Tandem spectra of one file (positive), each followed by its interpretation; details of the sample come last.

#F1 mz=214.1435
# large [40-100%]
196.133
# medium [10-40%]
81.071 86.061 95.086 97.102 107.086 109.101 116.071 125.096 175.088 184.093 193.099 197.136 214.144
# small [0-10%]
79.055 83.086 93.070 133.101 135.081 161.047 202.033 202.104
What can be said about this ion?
Composition C11H20NO3+; not identified further. RT 3.1 min.
Annotated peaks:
- m/z 79.055 C6H7+ loss of C5H13NO3
- m/z 81.071 C6H9+ loss of C5H11NO3
- m/z 83.086 C6H11+ loss of C5H9NO3
- m/z 86.061 C4H8NO+ loss of C7H12O2
- m/z 93.070 C7H9+ loss of C4H11NO3
- m/z 95.086 C7H11+ loss of C4H9NO3
- m/z 97.102 C7H13+ loss of C4H7NO3
- m/z 107.086 C8H11+ loss of C3H9NO3
- m/z 109.101 C8H13+ loss of C3H7NO3
- m/z 116.071 C5H10NO2+ loss of C6H10O
- m/z 125.096 C8H13O+ loss of C3H7NO2
- m/z 135.081 C9H11O+ loss of C2H9NO2
- m/z 196.133 C11H18NO2+ loss of H2O
- m/z 214.144 C11H20NO3+ precursor

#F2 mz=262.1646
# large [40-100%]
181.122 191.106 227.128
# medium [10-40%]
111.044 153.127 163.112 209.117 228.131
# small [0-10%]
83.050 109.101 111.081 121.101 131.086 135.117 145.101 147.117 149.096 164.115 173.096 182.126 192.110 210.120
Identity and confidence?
Ion C12H24NO5+, likely [M+NH4]+ of C12H20O5; structure open. RT 3.0 min.
Ranked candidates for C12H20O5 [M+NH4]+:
- 4-Oxododecanedioic acid, O=C(O)CCCCCCCC(=O)CCC(=O)O: 30%
- 6-Oxododecanedioic acid, O=C(O)CCCCCC(=O)CCCCC(=O)O: 4%
- other: 66%
Annotated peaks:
- m/z 109.101 C8H13+ loss of C4H11NO5
- m/z 111.044 C6H7O2+ loss of C6H17NO3
- m/z 111.081 C7H11O+ loss of C5H13NO4
- m/z 145.101 C11H13+ loss of CH11NO5
- m/z 147.117 C11H15+ loss of CH9NO5
- m/z 153.127 C10H17O+ loss of C2H7NO4
- m/z 163.112 C11H15O+ loss of CH9NO4
- m/z 173.096 C12H13O+ loss of H11NO4
- m/z 181.122 C11H17O2+ loss of CH7NO3
- m/z 191.106 C12H15O2+ loss of H9NO3
- m/z 209.117 C12H17O3+ loss of 2 H2O + NH3
- m/z 227.128 C12H19O4+ loss of H2O + NH3

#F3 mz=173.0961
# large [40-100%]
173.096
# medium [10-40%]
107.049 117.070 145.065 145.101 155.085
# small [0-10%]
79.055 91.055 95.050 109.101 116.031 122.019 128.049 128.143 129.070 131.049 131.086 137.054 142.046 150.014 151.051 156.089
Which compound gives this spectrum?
Composition C12H13O+; not identified further. RT 2.8 min.
Annotated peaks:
- m/z 79.055 C6H7+ loss of C6H6O
- m/z 91.055 C7H7+ loss of C5H6O
- m/z 95.050 C6H7O+ loss of C6H6
- m/z 107.049 C7H7O+ loss of C5H6
- m/z 117.070 C9H9+ loss of C3H4O
- m/z 129.070 C10H9+ loss of C2H4O
- m/z 131.049 C9H7O+ loss of C3H6
- m/z 131.086 C10H11+ loss of C2H2O
- m/z 145.065 C10H9O+ loss of C2H4
- m/z 145.101 C11H13+ loss of CO
- m/z 155.085 C12H11+ loss of H2O
- m/z 173.096 C12H13O+ precursor

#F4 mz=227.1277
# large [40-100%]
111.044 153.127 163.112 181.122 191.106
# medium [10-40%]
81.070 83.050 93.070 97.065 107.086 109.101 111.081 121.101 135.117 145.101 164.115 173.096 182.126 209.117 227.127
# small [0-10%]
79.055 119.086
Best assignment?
Composition C12H19O4+; not identified further. Possibly formed in the source. Co-elutes with F2, which gives this ion as a fragment: possibly formed in the source. RT 3.0 min.
Annotated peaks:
- m/z 79.055 C6H7+ loss of C6H12O4
- m/z 81.070 C6H9+ loss of C6H10O4
- m/z 83.050 C5H7O+ loss of C7H12O3
- m/z 93.070 C7H9+ loss of C5H10O4
- m/z 97.065 C6H9O+ loss of C6H10O3
- m/z 107.086 C8H11+ loss of C4H8O4
- m/z 109.101 C8H13+ loss of C4H6O4
- m/z 111.044 C6H7O2+ loss of C6H12O2
- m/z 111.081 C7H11O+ loss of C5H8O3
- m/z 119.086 C9H11+ loss of C3H8O4
- m/z 145.101 C11H13+ loss of CH6O4
- m/z 153.127 C10H17O+ loss of C2H2O3
- m/z 163.112 C11H15O+ loss of CH2O2 + H2O
- m/z 173.096 C12H13O+ loss of 3 H2O
- m/z 181.122 C11H17O2+ loss of CH2O2
- m/z 191.106 C12H15O2+ loss of 2 H2O
- m/z 209.117 C12H17O3+ loss of H2O
- m/z 227.127 C12H19O4+ precursor

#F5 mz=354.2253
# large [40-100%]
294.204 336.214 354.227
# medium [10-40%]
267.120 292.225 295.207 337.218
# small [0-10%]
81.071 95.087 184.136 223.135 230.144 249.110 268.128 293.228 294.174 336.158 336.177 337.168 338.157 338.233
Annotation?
Ion C17H33NNaO5+, likely [M+Na]+ of C17H33NO5; structure open. This ion alone may not settle the call. RT 2.7 min.
Annotated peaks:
- m/z 267.120 C12H20NaO5+ loss of C5H13N
- m/z 292.225 C16H31NNaO2+ loss of CH2O3
- m/z 294.204 C15H29NNaO3+ loss of C2H4O2
- m/z 336.214 C17H31NNaO4+ loss of H2O
- m/z 354.227 C17H33NNaO5+ precursor

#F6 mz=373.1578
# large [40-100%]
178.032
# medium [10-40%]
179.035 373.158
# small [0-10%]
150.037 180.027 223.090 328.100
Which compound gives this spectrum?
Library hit: Desacetyldiltiazem; C20H24N2O3S; [M+H]+; COc1ccc(C2Sc3ccccc3N(CCN(C)C)C(=O)C2O)cc1. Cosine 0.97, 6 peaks. RT 3.0 min.
Annotated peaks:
- m/z 150.037 C8H8NS+
- m/z 178.032 C9H8NOS+ loss of C11H17NO2
- m/z 223.090 C11H15N2OS+ loss of C9H10O2
- m/z 328.100 C18H18NO3S+ loss of C2H7N
- m/z 373.158 C20H25N2O3S+ precursor

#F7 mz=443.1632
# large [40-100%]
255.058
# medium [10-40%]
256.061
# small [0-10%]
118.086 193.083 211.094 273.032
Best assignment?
Unassigned. RT 2.8 min.

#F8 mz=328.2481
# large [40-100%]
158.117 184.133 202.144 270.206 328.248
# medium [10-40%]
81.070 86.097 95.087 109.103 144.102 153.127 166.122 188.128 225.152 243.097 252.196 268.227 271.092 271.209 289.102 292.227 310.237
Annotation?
Ion C18H34NO4+, likely [M+H]+ of C18H33NO4; structure open. RT 2.8 min.
Ranked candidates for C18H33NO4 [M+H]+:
- 7-[acetyl(4-hydroxynon-2-enyl)amino]heptanoic acid, CCCCCC(O)C=CCN(CCCCCCC(=O)O)C(C)=O: 7%
- 9-nitrooctadecenoic acid, CCCCCCCCC=C(CCCCCCCC(=O)O)[N+](=O)[O-]: 5%
- 10-nitrooleic acid, CCCCCCCCC(=CCCCCCCCC(=O)O)[N+](=O)[O-]: 4%
- other: 84%
Annotated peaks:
- m/z 81.070 C6H9+
- m/z 86.097 C5H12N+
- m/z 144.102 C7H14NO2+ loss of C11H20O2
- m/z 153.127 C10H17O+ loss of C8H17NO3
- m/z 158.117 C8H16NO2+ loss of C10H18O2
- m/z 166.122 C10H16NO+ loss of C8H18O3
- m/z 184.133 C10H18NO2+ loss of C8H16O2
- m/z 188.128 C9H18NO3+ loss of C9H16O
- m/z 202.144 C10H20NO3+ loss of C8H14O
- m/z 252.196 C15H26NO2+ loss of C3H8O2
- m/z 268.227 C16H30NO2+ loss of C2H4O2
- m/z 270.206 C15H28NO3+ loss of C3H6O
- m/z 292.227 C18H30NO2+ loss of 2 H2O
- m/z 310.237 C18H32NO3+ loss of H2O
- m/z 328.248 C18H34NO4+ precursor

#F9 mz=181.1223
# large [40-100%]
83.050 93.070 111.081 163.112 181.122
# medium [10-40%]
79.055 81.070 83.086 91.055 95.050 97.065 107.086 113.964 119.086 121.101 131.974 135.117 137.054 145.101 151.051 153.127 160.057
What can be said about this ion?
Composition C11H17O2+; not identified further. May be an in-source fragment of F4. RT 3.0 min.
Annotated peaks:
- m/z 79.055 C6H7+ loss of C5H10O2
- m/z 81.070 C6H9+ loss of C5H8O2
- m/z 83.050 C5H7O+ loss of C6H10O
- m/z 83.086 C6H11+ loss of C5H6O2
- m/z 91.055 C7H7+ loss of C4H10O2
- m/z 93.070 C7H9+ loss of C4H8O2
- m/z 95.050 C6H7O+ loss of C5H10O
- m/z 97.065 C6H9O+ loss of C5H8O
- m/z 107.086 C8H11+ loss of C3H6O2
- m/z 111.081 C7H11O+ loss of C4H6O
- m/z 119.086 C9H11+ loss of C2H6O2
- m/z 145.101 C11H13+ loss of 2 H2O
- m/z 153.127 C10H17O+ loss of CO
- m/z 163.112 C11H15O+ loss of H2O
- m/z 181.122 C11H17O2+ precursor

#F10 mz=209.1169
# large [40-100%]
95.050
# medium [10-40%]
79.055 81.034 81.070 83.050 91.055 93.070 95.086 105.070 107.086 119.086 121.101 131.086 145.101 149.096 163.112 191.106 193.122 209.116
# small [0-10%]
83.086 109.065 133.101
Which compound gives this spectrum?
Composition C12H17O3+; not identified further. RT 3.1 min.
Annotated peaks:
- m/z 79.055 C6H7+ loss of C6H10O3
- m/z 81.034 C5H5O+ loss of C7H12O2
- m/z 81.070 C6H9+ loss of C6H8O3
- m/z 83.050 C5H7O+ loss of C7H10O2
- m/z 83.086 C6H11+ loss of C6H6O3
- m/z 91.055 C7H7+ loss of C5H10O3
- m/z 93.070 C7H9+ loss of C5H8O3
- m/z 95.050 C6H7O+ loss of C6H10O2
- m/z 95.086 C7H11+ loss of C5H6O3
- m/z 105.070 C8H9+ loss of C4H8O3
- m/z 107.086 C8H11+ loss of C4H6O3
- m/z 109.065 C7H9O+ loss of C5H8O2
- m/z 119.086 C9H11+ loss of C3H6O3
- m/z 131.086 C10H11+ loss of C2H6O3
- m/z 145.101 C11H13+ loss of CH2O2 + H2O
- m/z 149.096 C10H13O+ loss of C2H4O2
- m/z 163.112 C11H15O+ loss of CH2O2
- m/z 191.106 C12H15O2+ loss of H2O
- m/z 209.116 C12H17O3+ precursor

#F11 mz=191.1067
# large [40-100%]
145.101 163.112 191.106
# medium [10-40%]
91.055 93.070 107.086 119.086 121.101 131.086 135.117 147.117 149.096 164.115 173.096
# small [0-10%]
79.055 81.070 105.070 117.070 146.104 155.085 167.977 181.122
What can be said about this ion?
Composition C12H15O2+; not identified further. RT 3.0 min.
Annotated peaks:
- m/z 79.055 C6H7+ loss of C6H8O2
- m/z 81.070 C6H9+ loss of C6H6O2
- m/z 91.055 C7H7+ loss of C5H8O2
- m/z 93.070 C7H9+ loss of C5H6O2
- m/z 105.070 C8H9+ loss of C4H6O2
- m/z 107.086 C8H11+ loss of C4H4O2
- m/z 117.070 C9H9+ loss of C3H6O2
- m/z 119.086 C9H11+ loss of C3H4O2
- m/z 131.086 C10H11+ loss of C2H4O2
- m/z 145.101 C11H13+ loss of CH2O2
- m/z 147.117 C11H15+ loss of CO2
- m/z 149.096 C10H13O+ loss of C2H2O
- m/z 155.085 C12H11+ loss of 2 H2O
- m/z 163.112 C11H15O+ loss of CO
- m/z 173.096 C12H13O+ loss of H2O
- m/z 191.106 C12H15O2+ precursor

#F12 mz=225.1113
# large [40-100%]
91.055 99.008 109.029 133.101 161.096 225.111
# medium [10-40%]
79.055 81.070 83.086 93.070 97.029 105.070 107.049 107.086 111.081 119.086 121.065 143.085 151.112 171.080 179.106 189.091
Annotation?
Composition C12H17O4+; not identified further. RT 3.2 min.
Annotated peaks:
- m/z 79.055 C6H7+ loss of C6H10O4
- m/z 81.070 C6H9+ loss of C6H8O4
- m/z 83.086 C6H11+ loss of C6H6O4
- m/z 91.055 C7H7+ loss of C5H10O4
- m/z 93.070 C7H9+ loss of C5H8O4
- m/z 97.029 C5H5O2+ loss of C7H12O2
- m/z 99.008 C4H3O3+ loss of C8H14O
- m/z 105.070 C8H9+ loss of C4H8O4
- m/z 107.049 C7H7O+ loss of C5H10O3
- m/z 107.086 C8H11+ loss of C4H6O4
- m/z 109.029 C6H5O2+ loss of C6H12O2
- m/z 111.081 C7H11O+ loss of C5H6O3
- m/z 119.086 C9H11+ loss of C3H6O4
- m/z 121.065 C8H9O+ loss of C4H8O3
- m/z 143.085 C11H11+ loss of CH6O4
- m/z 151.112 C10H15O+ loss of C2H2O3
- m/z 161.096 C11H13O+ loss of CH2O2 + H2O
- m/z 171.080 C12H11O+ loss of 3 H2O
- m/z 179.106 C11H15O2+ loss of CH2O2
- m/z 189.091 C12H13O2+ loss of 2 H2O
- m/z 225.111 C12H17O4+ precursor

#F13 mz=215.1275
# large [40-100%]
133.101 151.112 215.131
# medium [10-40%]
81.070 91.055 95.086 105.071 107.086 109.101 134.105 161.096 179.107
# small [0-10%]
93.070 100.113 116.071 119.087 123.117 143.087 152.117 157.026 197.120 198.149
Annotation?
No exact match. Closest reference: Dodecanedioic acid, O=C(O)CCCCCCCCCCC(=O)O ([M+H]+ 231.1591), shifted by -16.0313 (-CH4). 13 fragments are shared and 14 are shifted. So [M+H]+ of C11H18O4. Treat the relationship as a lead only. RT 3.0 min.
Annotated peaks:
- m/z 81.070 C6H9+ loss of C5H10O4
- m/z 91.055 C7H7+ loss of C4H12O4
- m/z 93.070 C7H9+ loss of C4H10O4
- m/z 95.086 C7H11+ loss of C4H8O4
- m/z 107.086 C8H11+ loss of C3H8O4
- m/z 109.101 C8H13+ loss of C3H6O4
- m/z 123.117 C9H15+ loss of C2H4O4
- m/z 151.112 C10H15O+ loss of CH2O2 + H2O
- m/z 161.096 C11H13O+ loss of 3 H2O
- m/z 179.107 C11H15O2+ loss of 2 H2O

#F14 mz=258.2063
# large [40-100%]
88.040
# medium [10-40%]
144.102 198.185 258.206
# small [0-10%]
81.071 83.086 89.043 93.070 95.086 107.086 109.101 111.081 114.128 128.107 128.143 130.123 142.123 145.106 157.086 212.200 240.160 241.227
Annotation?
Ion C14H28NO3+, likely [M+H]+ of C14H27NO3; structure open. Likely class: Carboxylic acids and derivatives. RT 3.1 min.
Annotated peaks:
- m/z 88.040 C3H6NO2+ loss of C11H22O
- m/z 95.086 C7H11+ loss of C7H17NO3
- m/z 130.123 C7H16NO+ loss of C7H12O2
- m/z 142.123 C8H16NO+ loss of C6H12O2
- m/z 144.102 C7H14NO2+ loss of C7H14O
- m/z 198.185 C12H24NO+ loss of C2H4O2
- m/z 212.200 C13H26NO+ loss of CH2O2
- m/z 258.206 C14H28NO3+ precursor

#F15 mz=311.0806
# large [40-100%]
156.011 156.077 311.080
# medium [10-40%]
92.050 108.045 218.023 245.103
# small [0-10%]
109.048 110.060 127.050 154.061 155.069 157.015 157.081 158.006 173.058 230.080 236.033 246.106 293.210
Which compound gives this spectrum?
[M+H]+, C12H14N4O4S, Nc1ccc(S(=O)(=O)Nc2cc(OC)nc(OC)n2)cc1, Sulfadimethoxine [level 2] The isomer Sulfadoxine (COc1ncnc(NS(=O)(=O)c2ccc(N)cc2)c1OC) fits about as well. (Benzenoids > Benzene and substituted derivatives). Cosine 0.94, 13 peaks. RT 3.1 min.
Annotated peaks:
- m/z 92.050 C6H6N+
- m/z 108.045 C6H6NO+
- m/z 110.060 C6H8NO+
- m/z 127.050 C5H7N2O2+ loss of C7H8N2O2S
- m/z 154.061 C6H8N3O2+ loss of C6H7NO2S
- m/z 156.011 C6H6NO2S+ loss of C6H9N3O2
- m/z 156.077 C6H10N3O2+ loss of C6H5NO2S
- m/z 218.023 C6H8N3O4S+ loss of C6H7N
- m/z 245.103 C12H13N4O2+ loss of H2O2S
- m/z 311.080 C12H15N4O4S+ precursor

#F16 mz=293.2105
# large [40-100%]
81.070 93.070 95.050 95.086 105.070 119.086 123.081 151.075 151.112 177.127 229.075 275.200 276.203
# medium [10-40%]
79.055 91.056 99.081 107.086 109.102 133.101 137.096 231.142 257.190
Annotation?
Tentative: 8-[3-oxo-2-[(E)-pent-2-enyl]cyclopenten-1-yl]octanoic acid (C18H28O3, [M+H]+), CCC=CCC1=C(CCCCCCCC(=O)O)CCC1=O, or a close isomer. RT 3.0 min.
Annotated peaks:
- m/z 79.055 C6H7+
- m/z 81.070 C6H9+
- m/z 93.070 C7H9+
- m/z 95.050 C6H7O+ loss of C12H22O2
- m/z 95.086 C7H11+ loss of C11H18O3
- m/z 105.070 C8H9+ loss of C10H20O3
- m/z 107.086 C8H11+ loss of C10H18O3
- m/z 109.102 C8H13+ loss of C10H16O3
- m/z 119.086 C9H11+ loss of C9H18O3
- m/z 123.081 C8H11O+ loss of C10H18O2
- m/z 137.096 C9H13O+ loss of C9H16O2
- m/z 177.127 C12H17O+ loss of C6H12O2
- m/z 257.190 C18H25O+ loss of 2 H2O
- m/z 275.200 C18H27O2+ loss of H2O

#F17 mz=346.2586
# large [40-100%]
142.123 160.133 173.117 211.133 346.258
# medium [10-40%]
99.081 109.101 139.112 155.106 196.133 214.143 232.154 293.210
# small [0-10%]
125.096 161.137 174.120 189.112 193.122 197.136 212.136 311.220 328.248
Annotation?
Ion C18H36NO5+, likely [M+H]+ of C18H35NO5; structure open. RT 3.1 min.
Annotated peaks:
- m/z 99.081 C6H11O+
- m/z 109.101 C8H13+
- m/z 125.096 C8H13O+
- m/z 139.112 C9H15O+
- m/z 142.123 C8H16NO+
- m/z 155.106 C9H15O2+ loss of C9H21NO3
- m/z 160.133 C8H18NO2+ loss of C10H18O3
- m/z 173.117 C9H17O3+ loss of C9H19NO2
- m/z 189.112 C9H17O4+ loss of C9H19NO
- m/z 214.143 C11H20NO3+ loss of C7H16O2
- m/z 232.154 C11H22NO4+ loss of C7H14O
- m/z 328.248 C18H34NO4+ loss of H2O
- m/z 346.258 C18H36NO5+ precursor

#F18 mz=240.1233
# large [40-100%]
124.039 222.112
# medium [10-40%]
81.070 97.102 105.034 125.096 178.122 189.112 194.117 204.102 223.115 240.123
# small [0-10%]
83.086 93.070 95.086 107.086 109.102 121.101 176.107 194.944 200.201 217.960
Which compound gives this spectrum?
Ion C12H18NO4+, likely [M+H]+ of C12H17NO4; structure open. RT 3.1 min.
Ranked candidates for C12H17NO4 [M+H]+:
- 8-(2,5-dioxopyrrol-1-yl)octanoic acid, O=C(O)CCCCCCCN1C(=O)C=CC1=O: 18%
- 7-(furan-2-carbonylamino)heptanoic acid, O=C(O)CCCCCCNC(=O)c1ccco1: 4%
- O=C(O)CCCCCCCC(=O)c1ncco1 (in silico): 3%
- other: 75%
Annotated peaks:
- m/z 81.070 C6H9+ loss of C6H9NO4
- m/z 83.086 C6H11+ loss of C6H7NO4
- m/z 93.070 C7H9+ loss of C5H9NO4
- m/z 95.086 C7H11+ loss of C5H7NO4
- m/z 97.102 C7H13+ loss of C5H5NO4
- m/z 105.034 C7H5O+ loss of C5H13NO3
- m/z 107.086 C8H11+ loss of C4H7NO4
- m/z 109.102 C8H13+ loss of C4H5NO4
- m/z 124.039 C6H6NO2+ loss of C6H12O2
- m/z 125.096 C8H13O+ loss of C4H5NO3
- m/z 176.107 C11H14NO+ loss of CH2O2 + H2O
- m/z 178.122 C11H16NO+ loss of CH2O3
- m/z 194.117 C11H16NO2+ loss of CH2O2
- m/z 204.102 C12H14NO2+ loss of 2 H2O
- m/z 222.112 C12H16NO3+ loss of H2O
- m/z 240.123 C12H18NO4+ precursor

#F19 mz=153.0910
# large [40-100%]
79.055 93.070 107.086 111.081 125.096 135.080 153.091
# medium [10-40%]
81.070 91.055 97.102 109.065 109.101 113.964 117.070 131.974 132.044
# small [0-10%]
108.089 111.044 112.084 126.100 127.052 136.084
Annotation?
Composition C9H13O2+; not identified further. RT 2.8 min.
Annotated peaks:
- m/z 79.055 C6H7+ loss of C3H6O2
- m/z 81.070 C6H9+ loss of C3H4O2
- m/z 91.055 C7H7+ loss of C2H6O2
- m/z 93.070 C7H9+ loss of C2H4O2
- m/z 97.102 C7H13+ loss of C2O2
- m/z 107.086 C8H11+ loss of CH2O2
- m/z 109.065 C7H9O+ loss of C2H4O
- m/z 109.101 C8H13+ loss of CO2
- m/z 111.044 C6H7O2+ loss of C3H6
- m/z 111.081 C7H11O+ loss of C2H2O
- m/z 117.070 C9H9+ loss of 2 H2O
- m/z 125.096 C8H13O+ loss of CO
- m/z 135.080 C9H11O+ loss of H2O
- m/z 153.091 C9H13O2+ precursor

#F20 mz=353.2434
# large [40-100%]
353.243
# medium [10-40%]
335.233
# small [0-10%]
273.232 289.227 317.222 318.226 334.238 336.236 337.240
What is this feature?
Ion C19H33N2O4+, likely [M+H]+ of C19H32N2O4; structure open. RT 3.0 min.
Annotated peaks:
- m/z 289.227 C18H29N2O+ loss of CH2O2 + H2O
- m/z 317.222 C19H29N2O2+ loss of 2 H2O
- m/z 335.233 C19H31N2O3+ loss of H2O
- m/z 353.243 C19H33N2O4+ precursor

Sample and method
Species named by the depositors: Homo sapiens
Acquired on: Q Exactive
Preparation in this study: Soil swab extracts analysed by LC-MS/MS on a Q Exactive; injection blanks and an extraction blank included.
Setting: pine forest
Material: soil beneath corpse left hip
Treatment: corpse decomposition
Health: post rupture
Time: 16 days since placement
Dataset: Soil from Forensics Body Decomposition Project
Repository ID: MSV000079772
